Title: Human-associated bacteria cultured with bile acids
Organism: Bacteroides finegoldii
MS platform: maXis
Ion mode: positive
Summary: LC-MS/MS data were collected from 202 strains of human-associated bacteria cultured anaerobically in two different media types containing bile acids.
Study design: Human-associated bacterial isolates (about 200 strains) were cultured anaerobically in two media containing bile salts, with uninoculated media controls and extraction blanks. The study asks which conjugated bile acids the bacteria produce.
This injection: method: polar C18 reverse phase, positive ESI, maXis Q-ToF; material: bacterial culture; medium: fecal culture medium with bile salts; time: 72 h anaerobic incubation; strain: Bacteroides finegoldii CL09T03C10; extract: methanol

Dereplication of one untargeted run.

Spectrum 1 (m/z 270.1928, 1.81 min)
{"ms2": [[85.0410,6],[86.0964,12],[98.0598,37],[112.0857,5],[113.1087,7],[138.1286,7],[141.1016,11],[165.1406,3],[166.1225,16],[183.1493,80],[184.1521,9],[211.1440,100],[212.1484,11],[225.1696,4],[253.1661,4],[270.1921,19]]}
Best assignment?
Ion C12H24N5O2+, likely [M+H]+ of C12H23N5O2; structure open. Class: Carboxylic acids and derivatives.
Chance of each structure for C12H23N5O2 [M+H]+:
- 0.44 cyclo(L-Leu-Arg), CC(C)CC1NC(=O)C(CCCNC(=N)N)NC1=O
- 0.07 CCC(C)C1NC(=O)C(CCCNC(=N)N)NC1=O (in silico)
- 0.49 other
Annotated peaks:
- 86.0964 C5H12N+
- 98.0598 C5H8NO+
- 141.1016 C7H13N2O+
- 166.1225 C10H16NO+
- 183.1493 C10H19N2O+ loss of C2H5N3O
- 211.1440 C11H19N2O2+ loss of CH5N3
- 253.1661 C12H21N4O2+ loss of NH3
- 270.1921 precursor

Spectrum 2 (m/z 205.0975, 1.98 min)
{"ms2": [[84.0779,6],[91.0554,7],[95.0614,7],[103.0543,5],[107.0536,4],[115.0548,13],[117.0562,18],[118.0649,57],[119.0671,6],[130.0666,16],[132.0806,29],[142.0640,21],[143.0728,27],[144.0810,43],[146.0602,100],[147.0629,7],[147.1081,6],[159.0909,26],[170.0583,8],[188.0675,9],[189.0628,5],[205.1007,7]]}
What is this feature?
Putatively Tryptophan (C11H12N2O2, [M+H]+): NC(Cc1c[nH]c2ccccc12)C(=O)O.
Annotated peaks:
- 115.0548 C9H7+ loss of C2H6N2O2
- 117.0562 C8H7N+•
- 118.0649 C8H8N+ from *c1c[nH]c2ccccc12
- 132.0806 C9H10N+ from *Cc1c[nH]c2ccccc12
- 142.0640 C10H8N+ loss of CH5NO2
- 143.0728 C10H9N+•
- 144.0810 C10H10N+ loss of CH3NO2
- 146.0602 C9H8NO+ loss of C2H5NO
- 159.0909 C10H11N2+ tryptophan immonium

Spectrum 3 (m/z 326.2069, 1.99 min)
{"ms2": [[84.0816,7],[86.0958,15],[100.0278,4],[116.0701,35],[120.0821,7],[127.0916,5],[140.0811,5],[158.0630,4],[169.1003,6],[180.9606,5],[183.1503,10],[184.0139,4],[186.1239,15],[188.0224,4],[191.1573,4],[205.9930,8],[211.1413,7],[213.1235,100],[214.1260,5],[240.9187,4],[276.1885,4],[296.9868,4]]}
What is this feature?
Ion C16H28N3O4+, likely [M+H]+ of C16H27N3O4; structure open.
Chance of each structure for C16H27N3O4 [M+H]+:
- 0.39 Ile-Pro-Pro, CCC(C)C(N)C(=O)N1CCCC1C(=O)N1CCCC1C(=O)O
- 0.36 Leu-Pro-Pro, CC(C)CC(N)C(=O)N1CCCC1C(=O)N1CCCC1C(=O)O
- 0.25 other
Annotated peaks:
- 84.0816 C5H10N+
- 86.0958 C5H12N+
- 116.0701 C5H10NO2+
- 140.0811 C6H10N3O+
- 169.1003 C13H13+
- 186.1239 C8H16N3O2+
- 213.1235 C10H17N2O3+

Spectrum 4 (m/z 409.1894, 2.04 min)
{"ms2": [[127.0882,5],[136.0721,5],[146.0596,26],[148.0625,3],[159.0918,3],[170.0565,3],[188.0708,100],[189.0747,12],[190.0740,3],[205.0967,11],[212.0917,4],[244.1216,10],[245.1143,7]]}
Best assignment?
Ion formula C22H25N4O4+; adduct and structure open. Class: Indoles and derivatives.
Chance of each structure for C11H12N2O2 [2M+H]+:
- 0.30 Tryptophan, NC(Cc1c[nH]c2ccccc12)C(=O)O
- 0.70 other
Annotated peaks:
- 136.0721 C3H10N3O3+
- 146.0596 C9H8NO+
- 188.0708 C11H10NO2+
- 205.0967 C11H13N2O2+
- 212.0917 C10H14NO4+

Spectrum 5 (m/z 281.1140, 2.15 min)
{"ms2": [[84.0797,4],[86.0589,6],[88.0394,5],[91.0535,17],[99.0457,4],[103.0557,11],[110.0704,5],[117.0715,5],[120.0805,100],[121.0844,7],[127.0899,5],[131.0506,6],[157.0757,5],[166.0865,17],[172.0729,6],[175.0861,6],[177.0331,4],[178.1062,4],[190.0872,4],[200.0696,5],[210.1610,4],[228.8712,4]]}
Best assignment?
Ion C13H17N2O5+, likely [M+H]+ of C13H16N2O5; structure open. Class: Carboxylic acids and derivatives.
Chance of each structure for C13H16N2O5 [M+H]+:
- 0.30 Asp-Phe, NC(CC(=O)O)C(=O)NC(Cc1ccccc1)C(=O)O
- 0.22 H-phe-asp-oh, NC(Cc1ccccc1)C(=O)NC(CC(=O)O)C(=O)O
- 0.06 beta-aspartyl-phenylalanine, NC(CC(=O)NC(Cc1ccccc1)C(=O)O)C(=O)O
- 0.42 other
Annotated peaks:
- 88.0394 C3H6NO2+
- 91.0535 C7H7+
- 120.0805 C8H10N+
- 157.0757 C10H9N2+
- 166.0865 C9H12NO2+
- 175.0861 C10H11N2O+
- 200.0696 C12H10NO2+ loss of CH7NO3

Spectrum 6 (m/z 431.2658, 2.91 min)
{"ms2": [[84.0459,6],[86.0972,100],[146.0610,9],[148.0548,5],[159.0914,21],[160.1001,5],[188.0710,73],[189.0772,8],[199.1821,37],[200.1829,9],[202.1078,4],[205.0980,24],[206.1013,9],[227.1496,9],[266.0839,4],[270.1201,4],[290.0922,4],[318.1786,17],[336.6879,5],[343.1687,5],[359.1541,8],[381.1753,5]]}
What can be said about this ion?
Ion formula C23H35N4O4+; adduct and structure open.
Annotated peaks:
- 86.0972 C5H12N+
- 159.0914 C10H11N2+
- 188.0710 C11H10NO2+
- 202.1078 C9H16NO4+
- 227.1496 C10H19N4O2+

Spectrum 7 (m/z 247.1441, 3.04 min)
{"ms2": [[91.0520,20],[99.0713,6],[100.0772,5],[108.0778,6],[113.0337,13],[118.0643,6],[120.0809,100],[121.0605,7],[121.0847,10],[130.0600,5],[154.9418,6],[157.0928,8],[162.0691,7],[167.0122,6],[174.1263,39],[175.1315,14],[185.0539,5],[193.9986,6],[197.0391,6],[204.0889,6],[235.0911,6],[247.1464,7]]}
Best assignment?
Ion formula C14H19N2O2+; adduct and structure open.
Annotated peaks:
- 113.0337 C4H5N2O2+
- 118.0643 C8H8N+
- 120.0809 C8H10N+
- 247.1464 precursor

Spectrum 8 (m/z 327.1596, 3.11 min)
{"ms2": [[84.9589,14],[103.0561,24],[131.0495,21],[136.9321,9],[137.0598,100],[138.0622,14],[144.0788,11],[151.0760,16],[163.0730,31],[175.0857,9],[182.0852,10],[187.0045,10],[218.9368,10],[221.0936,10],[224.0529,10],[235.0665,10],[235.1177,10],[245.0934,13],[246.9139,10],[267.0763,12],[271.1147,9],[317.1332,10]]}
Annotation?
Ion formula C20H23O4+; adduct and structure open.
Chance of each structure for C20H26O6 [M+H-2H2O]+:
- 0.08 Secoisolariciresinol, COc1cc(CC(CO)C(CO)Cc2ccc(O)c(OC)c2)ccc1O
- 0.04 COc1ccc(CC(CO)C(CO)Cc2ccc(O)c(OC)c2)cc1O (in silico)
- 0.88 other
Annotated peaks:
- 131.0495 C9H7O+
- 137.0598 C8H9O2+
- 151.0760 C9H11O2+

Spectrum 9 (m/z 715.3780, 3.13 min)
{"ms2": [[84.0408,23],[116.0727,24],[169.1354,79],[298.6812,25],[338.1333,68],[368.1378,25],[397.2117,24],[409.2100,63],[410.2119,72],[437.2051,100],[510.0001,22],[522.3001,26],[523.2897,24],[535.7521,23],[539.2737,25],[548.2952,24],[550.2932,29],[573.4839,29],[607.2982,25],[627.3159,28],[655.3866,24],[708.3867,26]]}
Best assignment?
No confident match or formula.

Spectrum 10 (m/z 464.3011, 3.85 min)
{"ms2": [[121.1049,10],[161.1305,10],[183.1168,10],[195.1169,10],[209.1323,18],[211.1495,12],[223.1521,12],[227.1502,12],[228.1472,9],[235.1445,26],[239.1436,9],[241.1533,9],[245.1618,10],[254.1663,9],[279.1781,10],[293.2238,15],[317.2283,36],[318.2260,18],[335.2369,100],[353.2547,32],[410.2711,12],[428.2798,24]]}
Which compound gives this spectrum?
Ion formula C26H42NO6+; adduct and structure open. Class: Steroids and steroid derivatives.
Annotated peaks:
- 183.1168 C14H15+
- 195.1169 C15H15+
- 209.1323 C16H17+
- 239.1436 C17H19O+
- 318.2260 C16H32NO5+
- 335.2369 C24H31O+
- 353.2547 C20H35NO4+•
- 428.2798 C26H38NO4+ loss of 2 H2O

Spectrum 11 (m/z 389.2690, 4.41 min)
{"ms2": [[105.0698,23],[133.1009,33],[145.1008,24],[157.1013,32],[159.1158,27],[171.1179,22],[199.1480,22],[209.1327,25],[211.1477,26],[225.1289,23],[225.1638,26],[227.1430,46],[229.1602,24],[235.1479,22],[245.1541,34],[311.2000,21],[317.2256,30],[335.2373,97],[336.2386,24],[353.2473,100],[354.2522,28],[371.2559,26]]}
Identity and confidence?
Ion formula C24H37O4+; adduct and structure open.
Annotated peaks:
- 105.0698 C8H9+
- 133.1009 C10H13+
- 145.1008 C11H13+
- 157.1013 C12H13+
- 159.1158 C12H15+
- 199.1480 C15H19+
- 209.1327 C16H17+
- 211.1477 C16H19+
- 225.1638 C17H21+
- 227.1430 C16H19O+
- 245.1541 C16H21O2+
- 311.2000 C21H27O2+ loss of C3H10O2
- 317.2256 C24H29+ loss of H8O4
- 335.2373 C24H31O+ loss of 3 H2O
- 353.2473 C24H33O2+ loss of 2 H2O
- 371.2559 C24H35O3+ loss of H2O

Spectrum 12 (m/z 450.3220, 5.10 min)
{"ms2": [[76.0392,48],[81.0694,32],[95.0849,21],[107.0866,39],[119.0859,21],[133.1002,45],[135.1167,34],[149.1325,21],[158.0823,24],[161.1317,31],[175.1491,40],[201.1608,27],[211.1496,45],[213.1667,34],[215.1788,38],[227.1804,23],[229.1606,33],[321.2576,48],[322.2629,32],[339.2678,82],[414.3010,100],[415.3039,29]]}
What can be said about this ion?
Ion formula C26H44NO5+; adduct and structure open. Class: Steroids and steroid derivatives.
Annotated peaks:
- 76.0392 C2H6NO2+
- 81.0694 C6H9+
- 95.0849 C7H11+
- 119.0859 C9H11+
- 133.1002 C10H13+
- 135.1167 C10H15+
- 149.1325 C11H17+
- 161.1317 C12H17+
- 215.1788 C16H23+
- 321.2576 C24H33+
- 339.2678 C24H35O+
- 414.3010 C26H40NO3+ loss of 2 H2O

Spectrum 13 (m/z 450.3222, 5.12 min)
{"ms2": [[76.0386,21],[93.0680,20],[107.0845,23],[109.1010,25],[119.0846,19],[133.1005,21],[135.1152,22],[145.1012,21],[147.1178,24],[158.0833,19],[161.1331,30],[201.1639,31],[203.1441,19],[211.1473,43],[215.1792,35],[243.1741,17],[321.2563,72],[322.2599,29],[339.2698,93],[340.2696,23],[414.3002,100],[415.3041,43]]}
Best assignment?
Putatively glycodeoxycholic acid (C26H43NO5, [M+H]+): CC(CCC(=O)NCC(=O)O)C1CCC2C3CCC4CC(O)CCC4(C)C3CC(O)C12C.
Annotated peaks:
- 107.0845 C8H11+
- 109.1010 C8H13+
- 119.0846 C9H11+
- 133.1005 C10H13+
- 145.1012 C11H13+
- 161.1331 C12H17+
- 201.1639 C15H21+
- 211.1473 C16H19+
- 215.1792 C16H23+
- 243.1741 C17H23O+
- 321.2563 C24H33+
- 414.3002 C26H40NO3+ loss of 2 H2O

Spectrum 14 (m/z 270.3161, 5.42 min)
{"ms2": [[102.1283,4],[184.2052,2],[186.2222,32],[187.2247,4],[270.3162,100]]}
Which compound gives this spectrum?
Ion formula C18H40N+; adduct and structure open. Class: Organonitrogen compounds.
Annotated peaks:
- 102.1283 C6H16N+
- 184.2052 C12H26N+ loss of C6H14
- 186.2222 C12H28N+ loss of C6H12
- 270.3162 precursor

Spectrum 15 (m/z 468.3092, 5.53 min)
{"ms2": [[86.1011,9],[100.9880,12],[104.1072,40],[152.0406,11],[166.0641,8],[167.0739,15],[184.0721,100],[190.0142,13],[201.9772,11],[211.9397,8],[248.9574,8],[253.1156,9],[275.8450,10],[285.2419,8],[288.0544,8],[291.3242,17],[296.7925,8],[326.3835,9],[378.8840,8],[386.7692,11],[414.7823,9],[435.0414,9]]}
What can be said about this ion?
[M+H]+ of LPC 14:0, C22H46NO7P (rule-based lipid annotation).
Annotated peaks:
- 104.1072 C5H14NO+
- 166.0641 C12H8N+
- 184.0721 C5H15NO4P+
- 285.2419 C17H33O3+

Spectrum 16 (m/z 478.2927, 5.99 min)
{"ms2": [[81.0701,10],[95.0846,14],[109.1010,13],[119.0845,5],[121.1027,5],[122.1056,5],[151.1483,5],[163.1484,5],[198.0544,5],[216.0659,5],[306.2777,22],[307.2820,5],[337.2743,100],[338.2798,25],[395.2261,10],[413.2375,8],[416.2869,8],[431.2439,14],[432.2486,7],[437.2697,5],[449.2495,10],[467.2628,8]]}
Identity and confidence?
[M+H]+ of LPE 18:2, C23H44NO7P (rule-based lipid annotation).
Annotated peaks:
- 81.0701 C6H9+
- 95.0846 C7H11+
- 109.1010 C8H13+
- 119.0845 C9H11+
- 151.1483 C11H19+
- 163.1484 C12H19+
- 198.0544 C12H8NO2+
- 216.0659 C12H10NO3+
- 306.2777 C20H36NO+
- 337.2743 C21H37O3+
- 431.2439 C21H38NO6P+•

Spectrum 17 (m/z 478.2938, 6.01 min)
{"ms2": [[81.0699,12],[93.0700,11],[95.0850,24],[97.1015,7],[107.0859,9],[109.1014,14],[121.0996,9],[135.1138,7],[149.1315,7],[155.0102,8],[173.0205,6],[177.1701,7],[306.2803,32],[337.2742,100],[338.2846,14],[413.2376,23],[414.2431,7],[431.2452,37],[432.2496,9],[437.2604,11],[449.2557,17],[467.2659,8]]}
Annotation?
Ion formula C23H45NO7P+; adduct and structure open. Class: Glycerophospholipids.
Annotated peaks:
- 81.0699 C6H9+
- 93.0700 C7H9+
- 95.0850 C7H11+
- 97.1015 C7H13+
- 107.0859 C8H11+
- 109.1014 C8H13+
- 149.1315 C11H17+
- 155.0102 C3H8O5P+
- 173.0205 C3H10O6P+
- 337.2742 C21H37O3+

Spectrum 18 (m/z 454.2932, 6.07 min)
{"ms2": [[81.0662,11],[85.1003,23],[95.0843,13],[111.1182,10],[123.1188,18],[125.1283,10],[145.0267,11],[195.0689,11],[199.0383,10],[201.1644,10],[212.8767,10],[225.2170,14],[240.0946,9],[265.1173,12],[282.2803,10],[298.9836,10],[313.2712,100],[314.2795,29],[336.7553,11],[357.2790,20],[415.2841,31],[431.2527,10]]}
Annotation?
Fragments are those of a lysophosphatidylethanolamine. Mass fits LPE 16:0, C21H44NO7P, as [M+H]+. Branching and the place of the chain on the backbone are not determined.
Annotated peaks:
- 85.1003 C6H13+
- 145.0267 C2H10O5P+
- 201.1644 C15H21+

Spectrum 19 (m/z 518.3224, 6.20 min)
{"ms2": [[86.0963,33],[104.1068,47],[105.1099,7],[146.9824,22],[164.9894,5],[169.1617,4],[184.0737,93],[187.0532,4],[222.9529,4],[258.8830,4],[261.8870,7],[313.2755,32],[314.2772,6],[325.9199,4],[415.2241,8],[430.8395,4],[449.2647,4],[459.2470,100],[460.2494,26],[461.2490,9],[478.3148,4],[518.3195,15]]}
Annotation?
Ion formula C24H50NNaO7P+; adduct and structure open.
Annotated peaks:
- 86.0963 C5H12N+
- 104.1068 C5H14NO+
- 146.9824 C2H5NaO4P+
- 313.2755 C22H35N+•
- 459.2470 C21H41NaO7P+ loss of C3H9N
- 518.3195 precursor

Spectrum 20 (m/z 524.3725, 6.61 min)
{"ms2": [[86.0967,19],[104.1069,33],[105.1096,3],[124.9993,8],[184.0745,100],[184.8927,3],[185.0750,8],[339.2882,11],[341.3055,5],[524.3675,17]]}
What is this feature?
Lipid: LPC 18:0 (C26H54NO7P, [M+H]+).
Annotated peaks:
- 86.0967 C5H12N+
- 104.1069 C5H14NO+
- 124.9993 C2H6O4P+
- 184.0745 C12H10NO+
- 339.2882 C21H39O3+
- 341.3055 C21H41O3+
- 524.3675 precursor
